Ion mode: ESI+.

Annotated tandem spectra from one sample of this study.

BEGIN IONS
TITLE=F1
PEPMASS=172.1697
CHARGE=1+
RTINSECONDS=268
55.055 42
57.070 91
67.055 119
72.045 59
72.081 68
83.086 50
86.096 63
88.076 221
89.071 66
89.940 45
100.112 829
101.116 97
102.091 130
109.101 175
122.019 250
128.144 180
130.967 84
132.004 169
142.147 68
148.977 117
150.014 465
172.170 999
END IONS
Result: Likely formula C10H21NO ([M+H]+, ion C10H22NO+). (p = 0.96).
Fragment ions: m/z 172.170 precursor | m/z 128.144 C8H18N+ (C2H4O lost) | m/z 109.101 C8H13+ (C2H9NO lost) | m/z 102.091 C5H12NO+ (C5H10 lost) | m/z 100.112 C6H14N+ (C4H8O lost) | m/z 88.076 C4H10NO+ (C6H12 lost) | m/z 86.096 C5H12N+ (C5H10O lost) | m/z 83.086 C6H11+ (C4H11NO lost) | m/z 72.081 C4H10N+ | m/z 72.045 C3H6NO+ | m/z 67.055 C5H7+ | m/z 57.070 C4H9+ | m/z 55.055 C4H7+
Candidates for C10H21NO [M+H]+, with the chance of each: 0.08 N,N-Dimethyloctanamide, CCCCCCCC(=O)N(C)C | 0.05 N-pentylpentanamide, CCCCCNC(=O)CCCC | 0.05 Decanamide, CCCCCCCCCC(N)=O | 0.82 something else

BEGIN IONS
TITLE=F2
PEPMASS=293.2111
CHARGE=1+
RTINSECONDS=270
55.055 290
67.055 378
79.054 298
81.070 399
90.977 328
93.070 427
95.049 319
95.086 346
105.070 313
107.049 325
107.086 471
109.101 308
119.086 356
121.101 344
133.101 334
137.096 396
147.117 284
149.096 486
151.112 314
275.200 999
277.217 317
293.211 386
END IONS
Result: The ion is C18H29O3+. Likely class: Fatty Acyls. (p = 1.00).
Fragment ions: m/z 293.211 precursor | m/z 275.200 C18H27O2+ (H2O lost) | m/z 151.112 C10H15O+ | m/z 149.096 C10H13O+ | m/z 147.117 C11H15+ | m/z 137.096 C9H13O+ | m/z 133.101 C10H13+ | m/z 121.101 C9H13+ | m/z 119.086 C9H11+ | m/z 109.101 C8H13+ | m/z 107.086 C8H11+ | m/z 107.049 C7H7O+ | m/z 105.070 C8H9+ | m/z 95.086 C7H11+ | m/z 95.049 C6H7O+ | m/z 93.070 C7H9+ | m/z 81.070 C6H9+ | m/z 79.054 C6H7+ | m/z 67.055 C5H7+ | m/z 55.055 C4H7+

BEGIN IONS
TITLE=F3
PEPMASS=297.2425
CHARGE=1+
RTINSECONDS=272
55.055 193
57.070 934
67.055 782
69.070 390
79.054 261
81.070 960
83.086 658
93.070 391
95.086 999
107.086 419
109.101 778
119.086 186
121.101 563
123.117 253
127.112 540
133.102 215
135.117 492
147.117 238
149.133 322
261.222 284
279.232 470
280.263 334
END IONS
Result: The ion is C18H33O3+. (p = 1.00).
Fragment ions: m/z 279.232 C18H31O2+ (H2O lost) | m/z 261.222 C18H29O+ (2 H2O lost) | m/z 149.133 C11H17+ | m/z 147.117 C11H15+ | m/z 135.117 C10H15+ | m/z 133.102 C10H13+ | m/z 127.112 C8H15O+ | m/z 123.117 C9H15+ | m/z 121.101 C9H13+ | m/z 119.086 C9H11+ | m/z 109.101 C8H13+ | m/z 107.086 C8H11+ | m/z 95.086 C7H11+ | m/z 93.070 C7H9+ | m/z 83.086 C6H11+ | m/z 81.070 C6H9+ | m/z 79.054 C6H7+ | m/z 69.070 C5H9+ | m/z 67.055 C5H7+ | m/z 57.070 C4H9+ | m/z 55.055 C4H7+

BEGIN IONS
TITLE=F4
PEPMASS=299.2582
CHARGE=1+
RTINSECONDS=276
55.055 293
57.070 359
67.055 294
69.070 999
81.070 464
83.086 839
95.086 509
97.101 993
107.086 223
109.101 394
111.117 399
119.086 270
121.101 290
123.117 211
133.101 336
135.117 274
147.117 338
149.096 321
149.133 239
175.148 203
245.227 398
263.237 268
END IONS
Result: The ion is C18H35O3+. (p = 1.00).
Fragment ions: m/z 263.237 C18H31O+ (2 H2O lost) | m/z 245.227 C18H29+ (3 H2O lost) | m/z 149.133 C11H17+ | m/z 149.096 C10H13O+ | m/z 147.117 C11H15+ | m/z 135.117 C10H15+ | m/z 133.101 C10H13+ | m/z 123.117 C9H15+ | m/z 121.101 C9H13+ | m/z 119.086 C9H11+ | m/z 111.117 C8H15+ | m/z 109.101 C8H13+ | m/z 107.086 C8H11+ | m/z 97.101 C7H13+ | m/z 95.086 C7H11+ | m/z 83.086 C6H11+ | m/z 81.070 C6H9+ | m/z 69.070 C5H9+ | m/z 67.055 C5H7+ | m/z 57.070 C4H9+ | m/z 55.055 C4H7+

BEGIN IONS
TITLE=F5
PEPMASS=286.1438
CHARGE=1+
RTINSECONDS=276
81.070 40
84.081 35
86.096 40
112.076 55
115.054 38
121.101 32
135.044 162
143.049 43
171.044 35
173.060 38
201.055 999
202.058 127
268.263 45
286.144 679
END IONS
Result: Tentative: Piperine (C17H19NO3, [M+H]+), C(C=CC(=O)N1CCCCC1)=Cc1ccc2c(c1)OCO2, or a close isomer. Compound class: Alkaloids and derivatives.
Fragment ions: m/z 286.144 precursor | m/z 201.055 C12H9O3+ (C5H11N lost) | m/z 173.060 C11H9O2+ | m/z 171.044 C11H7O2+ | m/z 143.049 C10H7O+ | m/z 135.044 C8H7O2+ | m/z 115.054 C9H7+ | m/z 112.076 C6H10NO+ | m/z 86.096 C5H12N+ | m/z 84.081 C5H10N+

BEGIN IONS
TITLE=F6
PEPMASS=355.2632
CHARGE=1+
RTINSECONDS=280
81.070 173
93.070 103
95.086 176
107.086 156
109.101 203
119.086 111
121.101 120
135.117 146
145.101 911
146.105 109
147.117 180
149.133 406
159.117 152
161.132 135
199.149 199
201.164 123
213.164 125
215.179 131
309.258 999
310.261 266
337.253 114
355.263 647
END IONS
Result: The ion is C24H35O2+. Likely class: Steroids and steroid derivatives. (p = 1.00).
Fragment ions: m/z 355.263 precursor | m/z 337.253 C24H33O+ (H2O lost) | m/z 309.258 C23H33+ (CH2O2 lost) | m/z 215.179 C16H23+ | m/z 213.164 C16H21+ | m/z 201.164 C15H21+ | m/z 199.149 C15H19+ | m/z 161.132 C12H17+ | m/z 159.117 C12H15+ | m/z 149.133 C11H17+ | m/z 147.117 C11H15+ | m/z 145.101 C11H13+ | m/z 135.117 C10H15+ | m/z 121.101 C9H13+ | m/z 119.086 C9H11+ | m/z 109.101 C8H13+ | m/z 107.086 C8H11+ | m/z 95.086 C7H11+ | m/z 93.070 C7H9+ | m/z 81.070 C6H9+

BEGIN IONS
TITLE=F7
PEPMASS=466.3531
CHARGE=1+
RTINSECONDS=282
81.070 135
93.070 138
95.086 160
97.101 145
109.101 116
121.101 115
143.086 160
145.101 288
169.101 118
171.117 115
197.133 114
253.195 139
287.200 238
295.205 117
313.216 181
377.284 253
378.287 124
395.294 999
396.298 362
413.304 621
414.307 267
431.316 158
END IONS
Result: Likely formula C27H44O5 ([M+NH4]+, ion C27H48NO5+). Likely class: Steroids and steroid derivatives. (p = 0.96).
Fragment ions: m/z 431.316 C27H43O4+ (H2O + NH3 lost) | m/z 413.304 C27H41O3+ (2 H2O + NH3 lost) | m/z 395.294 C27H39O2+ (H9NO3 lost) | m/z 377.284 C27H37O+ (H11NO4 lost) | m/z 253.195 C19H25+ | m/z 197.133 C15H17+ | m/z 171.117 C13H15+ | m/z 169.101 C13H13+ | m/z 145.101 C11H13+ | m/z 143.086 C11H11+ | m/z 121.101 C9H13+ | m/z 109.101 C8H13+ | m/z 97.101 C7H13+ | m/z 95.086 C7H11+ | m/z 93.070 C7H9+ | m/z 81.070 C6H9+
Candidates for C27H44O5 [M+NH4]+, with the chance of each: 0.15 3alpha,12alpha-Dihydroxy-7-oxo-5beta-cholestan-26-oic acid, CC(CCCC(C)C1CCC2C3C(=O)CC4CC(O)CCC4(C)C3CC(O)C12C)C(=O)O | 0.04 CC1(C)CCC(C(C)(O)C2CCC3(O)C4=CCC5CC(O)C(O)CC5(C)C4CCC23C)O1 | 0.81 something else

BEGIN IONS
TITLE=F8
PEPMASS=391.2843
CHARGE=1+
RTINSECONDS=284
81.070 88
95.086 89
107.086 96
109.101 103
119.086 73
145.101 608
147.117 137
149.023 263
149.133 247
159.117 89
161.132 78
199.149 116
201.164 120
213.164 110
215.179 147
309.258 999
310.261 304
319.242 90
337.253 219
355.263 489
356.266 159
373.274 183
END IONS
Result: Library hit: 12-Ketolithocholic acid; C24H38O4; [M+H]+; CC(CCC(=O)O)C1CCC2C3CCC4CC(O)CCC4(C)C3CC(=O)C12C.
Fragment ions: m/z 373.274 C24H37O3+ (H2O lost) | m/z 355.263 C24H35O2+ (2 H2O lost) | m/z 337.253 C24H33O+ (3 H2O lost) | m/z 319.242 C24H31+ (H8O4 lost) | m/z 309.258 C23H33+ (CH6O4 lost) | m/z 215.179 C16H23+ | m/z 213.164 C16H21+ | m/z 201.164 C15H21+ | m/z 199.149 C15H19+ | m/z 161.132 C12H17+ | m/z 159.117 C12H15+ | m/z 149.133 C11H17+ | m/z 147.117 C11H15+ | m/z 145.101 C11H13+ | m/z 119.086 C9H11+ | m/z 109.101 C8H13+ | m/z 107.086 C8H11+ | m/z 95.086 C7H11+ | m/z 81.070 C6H9+

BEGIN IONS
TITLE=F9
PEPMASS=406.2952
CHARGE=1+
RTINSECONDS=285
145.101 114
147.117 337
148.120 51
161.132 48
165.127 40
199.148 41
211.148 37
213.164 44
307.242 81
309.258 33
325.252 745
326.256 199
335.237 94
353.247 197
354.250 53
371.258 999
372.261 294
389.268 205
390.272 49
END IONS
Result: The ion is C24H40NO4+. Likely class: Steroids and steroid derivatives. (p = 1.00).
Fragment ions: m/z 389.268 C24H37O4+ (NH3 lost) | m/z 371.258 C24H35O3+ (H2O + NH3 lost) | m/z 353.247 C24H33O2+ (2 H2O + NH3 lost) | m/z 335.237 C24H31O+ (H9NO3 lost) | m/z 325.252 C23H33O+ (CH7NO3 lost) | m/z 307.242 C23H31+ (CH9NO4 lost) | m/z 213.164 C16H21+ | m/z 199.148 C15H19+ | m/z 165.127 C11H17O+ | m/z 161.132 C12H17+ | m/z 147.117 C11H15+ | m/z 145.101 C11H13+

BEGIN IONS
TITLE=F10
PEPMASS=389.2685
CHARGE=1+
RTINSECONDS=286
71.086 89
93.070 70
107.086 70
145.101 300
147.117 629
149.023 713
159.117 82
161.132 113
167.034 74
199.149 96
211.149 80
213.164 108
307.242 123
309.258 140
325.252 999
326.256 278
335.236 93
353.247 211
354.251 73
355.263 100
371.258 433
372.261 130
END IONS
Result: The ion is C24H37O4+. Likely class: Steroids and steroid derivatives. (p = 1.00).
Fragment ions: m/z 371.258 C24H35O3+ (H2O lost) | m/z 353.247 C24H33O2+ (2 H2O lost) | m/z 335.236 C24H31O+ (3 H2O lost) | m/z 325.252 C23H33O+ (CH2O2 + H2O lost) | m/z 309.258 C23H33+ (CH4O4 lost) | m/z 307.242 C23H31+ (CH6O4 lost) | m/z 213.164 C16H21+ | m/z 211.149 C16H19+ | m/z 199.149 C15H19+ | m/z 167.034 C8H7O4+ | m/z 161.132 C12H17+ | m/z 159.117 C12H15+ | m/z 149.023 C8H5O3+ | m/z 147.117 C11H15+ | m/z 145.101 C11H13+ | m/z 107.086 C8H11+ | m/z 93.070 C7H9+ | m/z 71.086 C5H11+

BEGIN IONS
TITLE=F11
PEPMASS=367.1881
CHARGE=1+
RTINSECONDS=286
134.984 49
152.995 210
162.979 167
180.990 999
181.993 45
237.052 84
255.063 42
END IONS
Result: Likely formula C16H31O7P ([M+H]+, ion C16H32O7P+). Likely class: Organic phosphonic acids and derivatives. (p = 0.94).
Fragment ions: m/z 255.063 C8H16O7P+ | m/z 237.052 C8H14O6P+ | m/z 180.990 C4H6O6P+ | m/z 162.979 C4H4O5P+ | m/z 152.995 C3H6O5P+ | m/z 134.984 C3H4O4P+
Candidates for C16H31O7P [M+H]+, with the chance of each: 0.07 CCCCOC(=O)CC(C(=O)O)P(=O)(OCCCC)OCCCC (in silico) | 0.05 CCCCOC(=O)CC(C(=O)OCCCC)P(=O)(OCC)OCC (in silico) | 0.88 something else

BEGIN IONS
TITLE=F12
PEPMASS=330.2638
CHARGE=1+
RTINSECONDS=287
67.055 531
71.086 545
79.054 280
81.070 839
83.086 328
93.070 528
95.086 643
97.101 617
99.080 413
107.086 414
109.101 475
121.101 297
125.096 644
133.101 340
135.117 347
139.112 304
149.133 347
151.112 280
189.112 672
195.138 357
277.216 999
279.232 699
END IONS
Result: The ion is C18H36NO4+. (p = 1.00).
Fragment ions: m/z 277.216 C18H29O2+ (2 H2O + NH3 lost) | m/z 189.112 C9H17O4+ | m/z 151.112 C10H15O+ | m/z 149.133 C11H17+ | m/z 139.112 C9H15O+ | m/z 135.117 C10H15+ | m/z 133.101 C10H13+ | m/z 125.096 C8H13O+ | m/z 121.101 C9H13+ | m/z 109.101 C8H13+ | m/z 107.086 C8H11+ | m/z 99.080 C6H11O+ | m/z 97.101 C7H13+ | m/z 95.086 C7H11+ | m/z 93.070 C7H9+ | m/z 83.086 C6H11+ | m/z 81.070 C6H9+ | m/z 79.054 C6H7+ | m/z 71.086 C5H11+ | m/z 67.055 C5H7+

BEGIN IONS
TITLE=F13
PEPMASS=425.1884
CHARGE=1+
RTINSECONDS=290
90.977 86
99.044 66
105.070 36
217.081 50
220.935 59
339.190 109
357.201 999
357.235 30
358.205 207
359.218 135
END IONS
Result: Not annotated.

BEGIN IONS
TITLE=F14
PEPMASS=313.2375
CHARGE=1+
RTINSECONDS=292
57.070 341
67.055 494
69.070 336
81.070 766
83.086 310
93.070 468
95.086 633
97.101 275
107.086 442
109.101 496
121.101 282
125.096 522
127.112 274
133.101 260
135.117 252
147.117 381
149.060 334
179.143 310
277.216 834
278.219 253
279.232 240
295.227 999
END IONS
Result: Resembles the [M+H-H2O]+ spectrum of FA 18:2;O3 (m/z 311.2217); the precursor differs by +H2. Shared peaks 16, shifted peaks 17. Ion formula C18H33O4+. The link is tentative.
Fragment ions: m/z 295.227 C18H31O3+ (H2O lost) | m/z 277.216 C18H29O2+ (2 H2O lost) | m/z 179.143 C12H19O+ | m/z 147.117 C11H15+ | m/z 135.117 C10H15+ | m/z 133.101 C10H13+ | m/z 127.112 C8H15O+ | m/z 125.096 C8H13O+ | m/z 121.101 C9H13+ | m/z 109.101 C8H13+ | m/z 107.086 C8H11+ | m/z 97.101 C7H13+ | m/z 95.086 C7H11+ | m/z 93.070 C7H9+ | m/z 83.086 C6H11+ | m/z 81.070 C6H9+ | m/z 69.070 C5H9+ | m/z 67.055 C5H7+ | m/z 57.070 C4H9+

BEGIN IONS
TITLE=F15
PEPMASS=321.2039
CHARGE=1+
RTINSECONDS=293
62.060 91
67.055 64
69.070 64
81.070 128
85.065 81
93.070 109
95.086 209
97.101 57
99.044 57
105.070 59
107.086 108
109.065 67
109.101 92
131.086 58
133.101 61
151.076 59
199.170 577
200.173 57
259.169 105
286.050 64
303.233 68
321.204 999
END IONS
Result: Likely formula C17H30O4 ([M+Na]+, ion C17H30NaO4+). Another ion of the same compound would help confirm this. (p = 0.92).
Fragment ions: m/z 321.204 precursor | m/z 199.170 C12H23O2+ | m/z 151.076 C9H11O2+ | m/z 133.101 C10H13+ | m/z 131.086 C10H11+ | m/z 109.101 C8H13+ | m/z 109.065 C7H9O+ | m/z 107.086 C8H11+ | m/z 105.070 C8H9+ | m/z 99.044 C5H7O2+ | m/z 97.101 C7H13+ | m/z 95.086 C7H11+ | m/z 93.070 C7H9+ | m/z 85.065 C5H9O+ | m/z 81.070 C6H9+ | m/z 69.070 C5H9+ | m/z 67.055 C5H7+

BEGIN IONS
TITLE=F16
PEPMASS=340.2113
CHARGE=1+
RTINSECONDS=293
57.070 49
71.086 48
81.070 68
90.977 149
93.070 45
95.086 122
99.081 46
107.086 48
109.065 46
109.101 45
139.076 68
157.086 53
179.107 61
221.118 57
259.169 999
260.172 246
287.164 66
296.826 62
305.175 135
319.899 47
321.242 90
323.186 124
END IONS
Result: Likely formula C18H26O5 ([M+NH4]+, ion C18H30NO5+). (p = 0.91).
Fragment ions: m/z 323.186 C18H27O5+ (NH3 lost) | m/z 305.175 C18H25O4+ (H2O + NH3 lost) | m/z 287.164 C18H23O3+ (2 H2O + NH3 lost) | m/z 259.169 C17H23O2+ (CH7NO3 lost) | m/z 221.118 C13H17O3+ | m/z 179.107 C11H15O2+ | m/z 157.086 C8H13O3+ | m/z 139.076 C8H11O2+ | m/z 109.101 C8H13+ | m/z 109.065 C7H9O+ | m/z 107.086 C8H11+ | m/z 99.081 C6H11O+ | m/z 95.086 C7H11+ | m/z 93.070 C7H9+ | m/z 81.070 C6H9+ | m/z 71.086 C5H11+ | m/z 57.070 C4H9+

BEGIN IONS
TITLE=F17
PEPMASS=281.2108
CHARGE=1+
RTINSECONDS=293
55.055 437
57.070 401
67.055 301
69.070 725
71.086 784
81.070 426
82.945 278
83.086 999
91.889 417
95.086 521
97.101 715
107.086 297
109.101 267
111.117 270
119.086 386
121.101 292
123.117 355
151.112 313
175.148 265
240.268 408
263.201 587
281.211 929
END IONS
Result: The ion is C17H29O3+. (p = 1.00).
Fragment ions: m/z 281.211 precursor | m/z 263.201 C17H27O2+ (H2O lost) | m/z 175.148 C13H19+ | m/z 151.112 C10H15O+ | m/z 123.117 C9H15+ | m/z 121.101 C9H13+ | m/z 119.086 C9H11+ | m/z 111.117 C8H15+ | m/z 109.101 C8H13+ | m/z 107.086 C8H11+ | m/z 97.101 C7H13+ | m/z 95.086 C7H11+ | m/z 83.086 C6H11+ | m/z 81.070 C6H9+ | m/z 71.086 C5H11+ | m/z 69.070 C5H9+ | m/z 67.055 C5H7+ | m/z 57.070 C4H9+ | m/z 55.055 C4H7+

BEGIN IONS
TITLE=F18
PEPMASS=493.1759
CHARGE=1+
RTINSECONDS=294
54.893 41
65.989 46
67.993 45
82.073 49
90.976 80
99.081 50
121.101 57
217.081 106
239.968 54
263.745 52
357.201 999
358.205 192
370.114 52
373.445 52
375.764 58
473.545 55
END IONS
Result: No confident match or formula.

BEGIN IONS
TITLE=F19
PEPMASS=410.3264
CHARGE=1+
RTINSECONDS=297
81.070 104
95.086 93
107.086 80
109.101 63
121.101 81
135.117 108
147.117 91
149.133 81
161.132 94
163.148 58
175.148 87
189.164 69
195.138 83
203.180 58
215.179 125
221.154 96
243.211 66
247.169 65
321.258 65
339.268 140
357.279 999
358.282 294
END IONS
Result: C24H40O4, seen as [M+NH4]+. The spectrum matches Deoxycholic acid, CC(CCC(=O)O)C1CCC2C3CCC4CC(O)CCC4(C)C3CC(O)C12C (MSI level 2). Alternative with the same formula: ChenoDeoxyCholic acid (CC(CCC(=O)O)C1CCC2C3C(O)CC4CC(O)CCC4(C)C3CCC12C). (Steroids and steroid derivatives).
Fragment ions: m/z 357.279 C24H37O2+ (2 H2O + NH3 lost) | m/z 339.268 C24H35O+ (H9NO3 lost) | m/z 321.258 C24H33+ (H11NO4 lost) | m/z 221.154 C14H21O2+ | m/z 215.179 C16H23+ | m/z 195.138 C12H19O2+ | m/z 189.164 C14H21+ | m/z 175.148 C13H19+ | m/z 163.148 C12H19+ | m/z 161.132 C12H17+ | m/z 149.133 C11H17+ | m/z 147.117 C11H15+ | m/z 135.117 C10H15+ | m/z 121.101 C9H13+ | m/z 109.101 C8H13+ | m/z 107.086 C8H11+ | m/z 95.086 C7H11+ | m/z 81.070 C6H9+

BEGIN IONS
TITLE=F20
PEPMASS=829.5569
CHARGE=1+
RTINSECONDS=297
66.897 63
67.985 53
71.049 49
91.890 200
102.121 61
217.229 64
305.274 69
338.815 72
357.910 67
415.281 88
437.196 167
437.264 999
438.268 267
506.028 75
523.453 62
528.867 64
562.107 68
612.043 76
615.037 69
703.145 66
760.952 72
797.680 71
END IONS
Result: No confident match or formula.

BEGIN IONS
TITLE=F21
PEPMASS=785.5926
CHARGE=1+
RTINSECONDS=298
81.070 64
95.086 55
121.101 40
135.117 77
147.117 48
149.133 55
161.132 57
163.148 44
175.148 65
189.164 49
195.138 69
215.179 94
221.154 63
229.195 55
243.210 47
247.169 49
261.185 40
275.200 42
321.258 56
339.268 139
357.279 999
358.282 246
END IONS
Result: The ion is C48H81O8+. Likely class: Steroids and steroid derivatives. (p = 1.00).
Fragment ions: m/z 357.279 C24H37O2+ | m/z 339.268 C24H35O+ | m/z 321.258 C24H33+ | m/z 275.200 C18H27O2+ | m/z 261.185 C17H25O2+ | m/z 247.169 C16H23O2+ | m/z 243.210 C18H27+ | m/z 229.195 C17H25+ | m/z 221.154 C14H21O2+ | m/z 215.179 C16H23+ | m/z 195.138 C12H19O2+ | m/z 189.164 C14H21+ | m/z 175.148 C13H19+ | m/z 163.148 C12H19+ | m/z 161.132 C12H17+ | m/z 149.133 C11H17+ | m/z 147.117 C11H15+ | m/z 135.117 C10H15+ | m/z 95.086 C7H11+ | m/z 81.070 C6H9+
Candidates for C24H40O4 [2M+H]+, with the chance of each: 0.30 Deoxycholic acid, CC(CCC(=O)O)C1CCC2C3CCC4CC(O)CCC4(C)C3CC(O)C12C | 0.13 ChenoDeoxyCholic acid, CC(CCC(=O)O)C1CCC2C3C(O)CC4CC(O)CCC4(C)C3CCC12C | 0.05 Hyodeoxycholic acid, CC(CCC(=O)O)C1CCC2C3CC(O)C4CC(O)CCC4(C)C3CCC12C | 0.04 CC(CCC(=O)O)C1CCC2C3CCC4CC(O)CCC4(C)C3C(O)CC12C | 0.03 1beta,3alpha-Dihydroxy-5beta-cholan-24-oic Acid, CC(CCC(=O)O)C1CCC2C3CCC4CC(O)CC(O)C4(C)C3CCC12C | 0.45 something else

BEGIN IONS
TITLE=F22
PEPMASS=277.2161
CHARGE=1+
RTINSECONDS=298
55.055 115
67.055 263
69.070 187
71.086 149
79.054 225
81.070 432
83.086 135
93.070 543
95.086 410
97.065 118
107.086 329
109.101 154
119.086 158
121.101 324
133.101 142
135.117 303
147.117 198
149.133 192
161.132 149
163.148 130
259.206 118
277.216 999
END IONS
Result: The ion is C18H29O2+. (p = 1.00).
Fragment ions: m/z 277.216 precursor | m/z 259.206 C18H27O+ (H2O lost) | m/z 163.148 C12H19+ | m/z 161.132 C12H17+ | m/z 149.133 C11H17+ | m/z 147.117 C11H15+ | m/z 135.117 C10H15+ | m/z 133.101 C10H13+ | m/z 121.101 C9H13+ | m/z 119.086 C9H11+ | m/z 109.101 C8H13+ | m/z 107.086 C8H11+ | m/z 97.065 C6H9O+ | m/z 95.086 C7H11+ | m/z 93.070 C7H9+ | m/z 83.086 C6H11+ | m/z 81.070 C6H9+ | m/z 79.054 C6H7+ | m/z 71.086 C5H11+ | m/z 69.070 C5H9+ | m/z 67.055 C5H7+ | m/z 55.055 C4H7+

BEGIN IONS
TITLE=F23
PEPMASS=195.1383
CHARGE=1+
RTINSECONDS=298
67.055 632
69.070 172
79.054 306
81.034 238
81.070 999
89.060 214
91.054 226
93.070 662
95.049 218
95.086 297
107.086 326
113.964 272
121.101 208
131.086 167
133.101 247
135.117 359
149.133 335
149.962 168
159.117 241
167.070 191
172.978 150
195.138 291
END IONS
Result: The ion is C12H19O2+. (p = 1.00).
Fragment ions: m/z 195.138 precursor | m/z 159.117 C12H15+ (2 H2O lost) | m/z 149.133 C11H17+ (CH2O2 lost) | m/z 135.117 C10H15+ (C2H4O2 lost) | m/z 133.101 C10H13+ (C2H6O2 lost) | m/z 131.086 C10H11+ (C2H8O2 lost) | m/z 121.101 C9H13+ (C3H6O2 lost) | m/z 107.086 C8H11+ (C4H8O2 lost) | m/z 95.086 C7H11+ | m/z 95.049 C6H7O+ | m/z 93.070 C7H9+ | m/z 91.054 C7H7+ | m/z 81.070 C6H9+ | m/z 81.034 C5H5O+ | m/z 79.054 C6H7+ | m/z 69.070 C5H9+ | m/z 67.055 C5H7+

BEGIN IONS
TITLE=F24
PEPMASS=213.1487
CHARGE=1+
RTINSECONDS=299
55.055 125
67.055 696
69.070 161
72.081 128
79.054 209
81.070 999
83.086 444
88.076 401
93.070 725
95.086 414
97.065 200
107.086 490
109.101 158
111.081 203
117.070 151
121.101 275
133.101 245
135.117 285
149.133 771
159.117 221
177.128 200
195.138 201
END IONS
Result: The ion is C12H21O3+. (p = 1.00).
Fragment ions: m/z 195.138 C12H19O2+ (H2O lost) | m/z 177.128 C12H17O+ (2 H2O lost) | m/z 159.117 C12H15+ (3 H2O lost) | m/z 149.133 C11H17+ (CH2O2 + H2O lost) | m/z 135.117 C10H15+ (C2H6O3 lost) | m/z 133.101 C10H13+ (C2H8O3 lost) | m/z 121.101 C9H13+ (C3H8O3 lost) | m/z 117.070 C9H9+ (C3H12O3 lost) | m/z 111.081 C7H11O+ | m/z 109.101 C8H13+ | m/z 107.086 C8H11+ | m/z 97.065 C6H9O+ | m/z 95.086 C7H11+ | m/z 93.070 C7H9+ | m/z 83.086 C6H11+ | m/z 81.070 C6H9+ | m/z 79.054 C6H7+ | m/z 69.070 C5H9+ | m/z 67.055 C5H7+ | m/z 55.055 C4H7+
Candidates for C12H22O4 [M+H-H2O]+, with the chance of each: 0.13 Dodecanedioic acid, O=C(O)CCCCCCCCCCC(=O)O | 0.87 something else

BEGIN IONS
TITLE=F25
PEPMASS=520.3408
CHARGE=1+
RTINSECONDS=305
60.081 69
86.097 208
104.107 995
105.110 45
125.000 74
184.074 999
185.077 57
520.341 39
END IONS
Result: LPC 18:2, C26H50NO7P, [M+H]+; lysophosphatidylcholine by its class-specific fragments.
Fragment ions: m/z 520.341 precursor | m/z 184.074 C5H15NO4P+ | m/z 125.000 C2H6O4P+ | m/z 104.107 C5H14NO+ | m/z 86.097 C5H12N+ | m/z 60.081 C3H10N+
